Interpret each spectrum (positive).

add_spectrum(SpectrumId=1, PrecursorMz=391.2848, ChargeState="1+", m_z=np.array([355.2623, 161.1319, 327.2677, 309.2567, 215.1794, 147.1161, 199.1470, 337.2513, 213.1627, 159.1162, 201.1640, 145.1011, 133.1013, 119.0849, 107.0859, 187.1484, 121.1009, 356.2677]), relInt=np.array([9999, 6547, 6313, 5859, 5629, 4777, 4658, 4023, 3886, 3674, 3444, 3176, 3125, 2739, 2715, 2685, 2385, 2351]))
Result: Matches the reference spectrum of 12-Ketolithocholic acid. Formula C24H38O4, ion [M+H]+, structure CC(CCC(=O)O)C1CCC2C3CCC4CC(O)CCC4(C)C3CC(=O)C12C. Stereochemistry is not determined. (Lipids and lipid-like molecules / Steroids and steroid derivatives). Elutes at 328 s.

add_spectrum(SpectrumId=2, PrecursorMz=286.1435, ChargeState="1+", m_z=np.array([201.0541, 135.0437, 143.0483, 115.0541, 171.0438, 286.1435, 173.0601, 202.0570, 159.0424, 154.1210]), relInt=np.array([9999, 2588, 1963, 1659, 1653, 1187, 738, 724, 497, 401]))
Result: Piperine, C17H19NO3, [M+H]+, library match (level 2). SMILES O=C(C=CC=Cc1ccc2c(c1)OCO2)N1CCCCC1. Class: Alkaloids and derivatives. Elutes at 329 s.

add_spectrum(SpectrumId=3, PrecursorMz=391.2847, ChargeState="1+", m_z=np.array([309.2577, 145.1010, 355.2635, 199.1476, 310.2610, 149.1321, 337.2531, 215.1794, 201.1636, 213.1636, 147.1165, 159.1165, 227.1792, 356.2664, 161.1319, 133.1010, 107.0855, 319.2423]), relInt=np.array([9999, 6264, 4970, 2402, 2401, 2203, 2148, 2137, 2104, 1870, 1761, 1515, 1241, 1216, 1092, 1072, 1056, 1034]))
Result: Neutral formula C24H38O4 ([M+H]+); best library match 12-Ketolithocholic acid, SMILES CC(CCC(=O)O)C1CCC2C3CCC4CC(O)CCC4(C)C3CC(=O)C12C. (Lipids and lipid-like molecules / Steroids and steroid derivatives). Elutes at 337 s.

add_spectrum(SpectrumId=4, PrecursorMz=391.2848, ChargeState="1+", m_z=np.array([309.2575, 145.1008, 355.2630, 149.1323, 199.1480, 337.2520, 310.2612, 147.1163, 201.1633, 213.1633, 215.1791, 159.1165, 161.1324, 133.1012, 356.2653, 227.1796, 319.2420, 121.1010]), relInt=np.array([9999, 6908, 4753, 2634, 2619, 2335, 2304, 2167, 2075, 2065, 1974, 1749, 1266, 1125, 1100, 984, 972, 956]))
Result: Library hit: 12-Ketolithocholic acid; C24H38O4; [M+H]+; CC(CCC(=O)O)C1CCC2C3CCC4CC(O)CCC4(C)C3CC(=O)C12C. Stereochemistry is not determined. Belongs to Steroids and steroid derivatives. Elutes at 338 s.

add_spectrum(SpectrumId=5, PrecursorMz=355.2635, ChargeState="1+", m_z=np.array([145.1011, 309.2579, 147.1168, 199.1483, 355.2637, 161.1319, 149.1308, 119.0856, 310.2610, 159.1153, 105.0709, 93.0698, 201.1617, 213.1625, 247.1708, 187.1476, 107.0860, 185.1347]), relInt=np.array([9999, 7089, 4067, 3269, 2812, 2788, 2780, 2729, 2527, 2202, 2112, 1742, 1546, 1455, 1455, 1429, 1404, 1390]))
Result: Composition C24H35O2+; not identified further. Class: Steroids and steroid derivatives. May be an in-source fragment. Estimated probability 1.00. Elutes at 339 s.

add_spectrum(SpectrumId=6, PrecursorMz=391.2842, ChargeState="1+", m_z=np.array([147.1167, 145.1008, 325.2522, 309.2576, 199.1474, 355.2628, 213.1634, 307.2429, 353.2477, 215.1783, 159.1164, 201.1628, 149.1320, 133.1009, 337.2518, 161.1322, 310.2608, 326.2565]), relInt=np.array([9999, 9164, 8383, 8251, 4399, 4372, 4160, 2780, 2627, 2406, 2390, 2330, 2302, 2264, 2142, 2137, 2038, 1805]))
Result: [M+H]+ of C24H38O4. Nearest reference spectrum 12-Ketolithocholic acid, CC(CCC(=O)O)C1CCC2C3CCC4CC(O)CCC4(C)C3CC(=O)C12C; the fit is partial, so an isomer is as likely. Belongs to Lipids and lipid-like molecules / Steroids and steroid derivatives. Elutes at 340 s.

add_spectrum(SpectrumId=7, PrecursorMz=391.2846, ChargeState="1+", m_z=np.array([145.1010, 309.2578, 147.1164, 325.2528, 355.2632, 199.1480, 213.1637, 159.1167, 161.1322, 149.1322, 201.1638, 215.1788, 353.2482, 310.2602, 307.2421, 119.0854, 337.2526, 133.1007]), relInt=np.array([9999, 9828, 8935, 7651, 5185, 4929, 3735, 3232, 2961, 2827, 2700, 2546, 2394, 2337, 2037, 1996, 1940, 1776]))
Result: Level 3: C24H38O4 | [M+H]+ | 12-Ketolithocholic acid or isomer | CC(CCC(=O)O)C1CCC2C3CCC4CC(O)CCC4(C)C3CC(=O)C12C. Class: Lipids and lipid-like molecules > Steroids and steroid derivatives. Elutes at 341 s.

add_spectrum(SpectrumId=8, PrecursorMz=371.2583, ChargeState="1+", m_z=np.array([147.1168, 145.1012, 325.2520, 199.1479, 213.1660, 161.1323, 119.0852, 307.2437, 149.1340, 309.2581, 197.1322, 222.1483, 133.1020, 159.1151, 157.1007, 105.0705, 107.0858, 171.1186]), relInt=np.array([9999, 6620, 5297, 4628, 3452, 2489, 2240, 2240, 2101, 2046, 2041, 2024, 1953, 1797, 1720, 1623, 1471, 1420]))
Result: Composition C24H35O3+; not identified further. Class: Steroids and steroid derivatives. Estimated probability 1.00. Elutes at 342 s.

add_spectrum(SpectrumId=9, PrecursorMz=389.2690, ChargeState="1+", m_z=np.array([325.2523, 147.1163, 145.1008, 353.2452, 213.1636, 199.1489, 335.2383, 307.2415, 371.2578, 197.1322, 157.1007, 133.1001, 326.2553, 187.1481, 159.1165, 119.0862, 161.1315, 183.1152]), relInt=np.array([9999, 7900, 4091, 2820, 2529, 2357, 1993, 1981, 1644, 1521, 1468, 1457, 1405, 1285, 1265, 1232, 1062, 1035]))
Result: Composition C24H37O4+; not identified further. Class: Steroids and steroid derivatives. Estimated probability 1.00. Elutes at 346 s.

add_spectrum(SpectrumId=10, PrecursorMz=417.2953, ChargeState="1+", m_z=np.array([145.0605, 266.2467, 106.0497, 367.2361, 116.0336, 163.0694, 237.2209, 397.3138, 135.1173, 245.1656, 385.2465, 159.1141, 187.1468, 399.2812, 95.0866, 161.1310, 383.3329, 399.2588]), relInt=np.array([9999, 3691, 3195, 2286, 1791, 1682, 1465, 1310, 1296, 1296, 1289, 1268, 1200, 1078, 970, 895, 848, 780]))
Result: Ion C21H41N2O6+, likely [M+H]+ of C21H40N2O6; structure open. Estimated probability 0.91. Elutes at 368 s.
Possible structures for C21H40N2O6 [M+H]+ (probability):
13% CCCCCCCCCCCCCC(O)CC(=O)NCC(=O)NC(CO)C(=O)O (in silico)
7% CC(C)CCCCCCCCCCC(O)CC(=O)NCC(=O)NC(CO)C(=O)O (in silico)
80% something else

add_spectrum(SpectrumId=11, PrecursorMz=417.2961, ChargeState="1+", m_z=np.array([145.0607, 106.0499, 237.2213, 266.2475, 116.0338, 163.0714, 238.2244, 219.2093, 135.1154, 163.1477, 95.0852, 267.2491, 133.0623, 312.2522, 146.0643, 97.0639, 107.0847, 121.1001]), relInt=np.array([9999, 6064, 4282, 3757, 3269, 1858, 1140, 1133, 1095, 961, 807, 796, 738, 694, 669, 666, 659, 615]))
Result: Ion C21H41N2O6+, likely [M+H]+ of C21H40N2O6; structure open. Class: Carboxylic acids and derivatives. Estimated probability 0.93. Elutes at 374 s.
Possible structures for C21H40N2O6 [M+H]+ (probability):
13% CCCCCCCCCCCCCC(O)CC(=O)NCC(=O)NC(CO)C(=O)O (in silico)
7% CC(C)CCCCCCCCCCC(O)CC(=O)NCC(=O)NC(CO)C(=O)O (in silico)
80% something else

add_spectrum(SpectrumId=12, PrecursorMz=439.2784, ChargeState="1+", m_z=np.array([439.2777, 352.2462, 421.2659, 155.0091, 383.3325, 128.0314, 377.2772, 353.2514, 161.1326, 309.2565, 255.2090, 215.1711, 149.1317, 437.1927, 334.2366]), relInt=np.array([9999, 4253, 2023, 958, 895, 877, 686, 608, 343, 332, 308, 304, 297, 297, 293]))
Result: Ion C21H40N2NaO6+, likely [M+Na]+ of C21H40N2O6; structure open. Class: Carboxylic acids and derivatives. Estimated probability 0.95. Elutes at 374 s.
Possible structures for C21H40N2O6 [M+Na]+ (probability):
11% CCCCCCCCCCCCCC(O)CC(=O)NCC(=O)NC(CO)C(=O)O (in silico)
9% CC(C)CCCCCCCCCCC(O)CC(=O)NCC(=O)NC(CO)C(=O)O (in silico)
80% something else

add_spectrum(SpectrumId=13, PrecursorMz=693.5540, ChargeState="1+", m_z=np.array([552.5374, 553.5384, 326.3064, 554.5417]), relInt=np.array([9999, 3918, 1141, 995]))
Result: [M+H]+ of PE-Cer 35:0;O3, C37H77N2O7P. Estimated probability 0.92. Elutes at 380 s.

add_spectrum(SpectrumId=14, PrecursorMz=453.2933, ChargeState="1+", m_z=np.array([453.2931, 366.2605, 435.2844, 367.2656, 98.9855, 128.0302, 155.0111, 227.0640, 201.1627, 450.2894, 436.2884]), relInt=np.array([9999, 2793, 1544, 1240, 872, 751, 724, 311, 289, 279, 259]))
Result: Ion C22H42N2NaO6+, likely [M+Na]+ of C22H42N2O6; structure open. Class: Carboxylic acids and derivatives. Estimated probability 0.96. Elutes at 385 s.
Possible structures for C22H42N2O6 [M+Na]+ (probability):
25% N-3-hydroxy-13-methyl-hexadecanoyl glycyl-serine, CC(C)CCCCCCCCCCCC(O)CC(=O)NCC(=O)NC(CO)C(=O)O
6% CCCCCCCCCCCCCCC(O)CC(=O)NCC(=O)NC(CO)C(=O)O (in silico)
4% CCCC(C)CCCCCCCCCC(O)CC(=O)NCC(=O)NC(CO)C(=O)O
65% something else

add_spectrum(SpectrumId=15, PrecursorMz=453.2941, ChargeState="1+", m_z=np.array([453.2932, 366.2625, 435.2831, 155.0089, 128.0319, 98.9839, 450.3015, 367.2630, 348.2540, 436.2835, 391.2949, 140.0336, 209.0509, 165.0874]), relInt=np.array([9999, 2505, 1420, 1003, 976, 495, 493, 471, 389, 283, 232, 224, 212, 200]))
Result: Ion C22H42N2NaO6+, likely [M+Na]+ of C22H42N2O6; structure open. Class: Carboxylic acids and derivatives. Estimated probability 0.95. Elutes at 387 s.
Possible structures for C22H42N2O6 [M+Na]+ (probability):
25% N-3-hydroxy-13-methyl-hexadecanoyl glycyl-serine, CC(C)CCCCCCCCCCCC(O)CC(=O)NCC(=O)NC(CO)C(=O)O
6% CCCCCCCCCCCCCCC(O)CC(=O)NCC(=O)NC(CO)C(=O)O (in silico)
4% CCCC(C)CCCCCCCCCC(O)CC(=O)NCC(=O)NC(CO)C(=O)O
65% something else

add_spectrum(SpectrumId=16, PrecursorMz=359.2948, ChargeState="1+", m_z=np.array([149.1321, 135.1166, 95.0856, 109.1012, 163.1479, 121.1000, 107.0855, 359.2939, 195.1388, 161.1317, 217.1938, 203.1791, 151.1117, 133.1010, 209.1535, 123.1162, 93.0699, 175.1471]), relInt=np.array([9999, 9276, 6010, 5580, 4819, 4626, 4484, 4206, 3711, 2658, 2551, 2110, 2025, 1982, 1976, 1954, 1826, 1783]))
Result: C24H40O3, seen as [M+H-H2O]+. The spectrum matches Lithocholic acid, CC(CCC(=O)O)C1CCC2C3CCC4CC(O)CCC4(C)C3CCC12C (MSI level 2). Regioisomers cannot be ruled out by MS2. Belongs to Lipids and lipid-like molecules / Steroids and steroid derivatives. Elutes at 406 s.

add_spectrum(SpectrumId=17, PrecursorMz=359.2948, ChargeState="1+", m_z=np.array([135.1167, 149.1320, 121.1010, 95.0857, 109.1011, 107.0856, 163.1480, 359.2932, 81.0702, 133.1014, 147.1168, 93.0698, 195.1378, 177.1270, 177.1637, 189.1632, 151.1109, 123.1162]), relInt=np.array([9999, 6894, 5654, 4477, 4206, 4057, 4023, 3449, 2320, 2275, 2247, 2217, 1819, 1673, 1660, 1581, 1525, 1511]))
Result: Composition C24H39O2+; not identified further. Class: Steroids and steroid derivatives. Estimated probability 1.00. Elutes at 410 s.

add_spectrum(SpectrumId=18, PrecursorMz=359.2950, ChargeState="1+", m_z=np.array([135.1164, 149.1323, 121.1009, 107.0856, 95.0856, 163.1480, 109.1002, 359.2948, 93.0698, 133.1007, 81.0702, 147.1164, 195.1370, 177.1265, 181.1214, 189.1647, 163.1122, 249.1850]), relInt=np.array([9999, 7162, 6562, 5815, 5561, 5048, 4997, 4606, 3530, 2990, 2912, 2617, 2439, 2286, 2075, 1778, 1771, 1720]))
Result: Composition C24H39O2+; not identified further. Class: Steroids and steroid derivatives. Estimated probability 1.00. Elutes at 412 s.

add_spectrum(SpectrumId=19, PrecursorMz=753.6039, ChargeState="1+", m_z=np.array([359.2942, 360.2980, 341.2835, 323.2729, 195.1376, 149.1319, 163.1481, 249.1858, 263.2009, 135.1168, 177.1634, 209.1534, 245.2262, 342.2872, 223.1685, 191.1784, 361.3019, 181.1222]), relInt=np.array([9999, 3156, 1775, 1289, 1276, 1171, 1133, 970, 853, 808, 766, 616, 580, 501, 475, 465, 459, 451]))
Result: Composition C48H81O6+; not identified further. Class: Steroids and steroid derivatives. Estimated probability 1.00. Elutes at 412 s.

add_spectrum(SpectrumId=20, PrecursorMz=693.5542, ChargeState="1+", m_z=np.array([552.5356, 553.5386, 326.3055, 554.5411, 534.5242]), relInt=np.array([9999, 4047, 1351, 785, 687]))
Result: [M+H]+ of PE-Cer 35:0;O3, C37H77N2O7P. Estimated probability 0.92. Elutes at 448 s.

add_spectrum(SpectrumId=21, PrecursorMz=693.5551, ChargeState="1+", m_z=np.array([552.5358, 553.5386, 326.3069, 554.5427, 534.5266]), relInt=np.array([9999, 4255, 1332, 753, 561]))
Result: [M+H]+ of PE-Cer 35:0;O3, C37H77N2O7P. Estimated probability 0.92. Elutes at 450 s.

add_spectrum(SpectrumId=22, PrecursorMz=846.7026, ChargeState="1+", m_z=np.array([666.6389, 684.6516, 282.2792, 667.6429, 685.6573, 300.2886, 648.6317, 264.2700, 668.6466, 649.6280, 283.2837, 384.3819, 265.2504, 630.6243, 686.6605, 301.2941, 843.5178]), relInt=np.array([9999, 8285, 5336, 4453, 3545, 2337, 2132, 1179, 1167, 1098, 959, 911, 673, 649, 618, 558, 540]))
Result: Ion C48H96NO10+, likely [M+H]+ of C48H95NO10; structure open. Class: Sphingolipids. Estimated probability 0.99. Elutes at 451 s.

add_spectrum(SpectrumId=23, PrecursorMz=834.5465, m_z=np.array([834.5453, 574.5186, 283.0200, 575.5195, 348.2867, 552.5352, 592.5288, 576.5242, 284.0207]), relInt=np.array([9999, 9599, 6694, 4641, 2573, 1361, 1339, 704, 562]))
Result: No confident match or formula. Elutes at 455 s.

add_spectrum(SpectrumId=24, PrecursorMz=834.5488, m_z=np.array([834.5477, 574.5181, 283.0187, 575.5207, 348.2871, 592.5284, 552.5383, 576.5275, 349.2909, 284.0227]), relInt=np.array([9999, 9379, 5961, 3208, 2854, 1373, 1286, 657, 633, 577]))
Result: No annotation. Elutes at 464 s.

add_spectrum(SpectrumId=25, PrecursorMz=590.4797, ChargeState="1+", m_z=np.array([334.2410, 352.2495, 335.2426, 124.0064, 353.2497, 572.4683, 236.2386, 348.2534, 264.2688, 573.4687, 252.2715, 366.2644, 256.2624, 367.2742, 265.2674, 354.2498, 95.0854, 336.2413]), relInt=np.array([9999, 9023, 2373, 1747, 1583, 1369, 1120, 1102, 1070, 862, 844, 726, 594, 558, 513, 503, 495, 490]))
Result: Ion C33H68NO5S+, likely [M+H]+ of C33H67NO5S; structure open. Class: Fatty Acyls. Estimated probability 0.97. Elutes at 471 s.
Possible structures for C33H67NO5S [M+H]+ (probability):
30% 2-(hexadecanoylamino)-3-hydroxyheptadecane-1-sulfonic acid, CCCCCCCCCCCCCCCC(=O)NC(CS(=O)(=O)O)C(O)CCCCCCCCCCCCCC
70% something else

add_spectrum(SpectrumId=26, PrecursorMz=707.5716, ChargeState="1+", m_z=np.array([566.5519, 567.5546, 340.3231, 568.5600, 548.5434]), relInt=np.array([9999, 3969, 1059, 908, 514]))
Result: [M+H]+ of PE-Cer 36:0;O3, C38H79N2O7P. Estimated probability 0.95. Elutes at 481 s.

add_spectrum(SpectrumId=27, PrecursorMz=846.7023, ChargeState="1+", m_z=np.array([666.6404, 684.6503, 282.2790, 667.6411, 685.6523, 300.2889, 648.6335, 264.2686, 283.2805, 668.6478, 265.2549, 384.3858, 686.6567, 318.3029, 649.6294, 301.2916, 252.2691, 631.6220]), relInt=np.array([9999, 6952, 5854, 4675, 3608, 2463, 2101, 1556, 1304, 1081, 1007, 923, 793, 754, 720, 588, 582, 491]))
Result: Ion C48H96NO10+, likely [M+H]+ of C48H95NO10; structure open. Class: Sphingolipids. Estimated probability 0.99. Elutes at 481 s.

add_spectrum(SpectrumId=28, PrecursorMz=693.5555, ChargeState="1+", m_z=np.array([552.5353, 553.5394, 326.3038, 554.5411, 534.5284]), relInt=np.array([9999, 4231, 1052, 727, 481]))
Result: [M+H]+ of PE-Cer 35:0;O3, C37H77N2O7P. Estimated probability 0.92. Elutes at 483 s.

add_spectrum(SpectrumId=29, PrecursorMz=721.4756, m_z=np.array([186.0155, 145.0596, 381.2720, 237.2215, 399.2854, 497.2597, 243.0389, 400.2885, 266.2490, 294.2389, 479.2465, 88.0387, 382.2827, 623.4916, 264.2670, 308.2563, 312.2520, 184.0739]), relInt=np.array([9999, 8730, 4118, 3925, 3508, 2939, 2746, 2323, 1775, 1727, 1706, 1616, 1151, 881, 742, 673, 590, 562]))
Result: Not annotated. Elutes at 491 s.

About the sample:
Sample origin: Homo sapiens
Instrument: maXis
Preparation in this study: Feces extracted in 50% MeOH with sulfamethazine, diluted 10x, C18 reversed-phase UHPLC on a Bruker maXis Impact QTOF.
Extract: 50% methanol
Method: C18 RP-UHPLC, Bruker maXis Impact
Material: feces
Clinical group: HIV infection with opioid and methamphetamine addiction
Treatment: with buffer
Dataset: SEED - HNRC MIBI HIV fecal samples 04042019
Tags: CMI, SEED, HIV, fecal, Human
Repository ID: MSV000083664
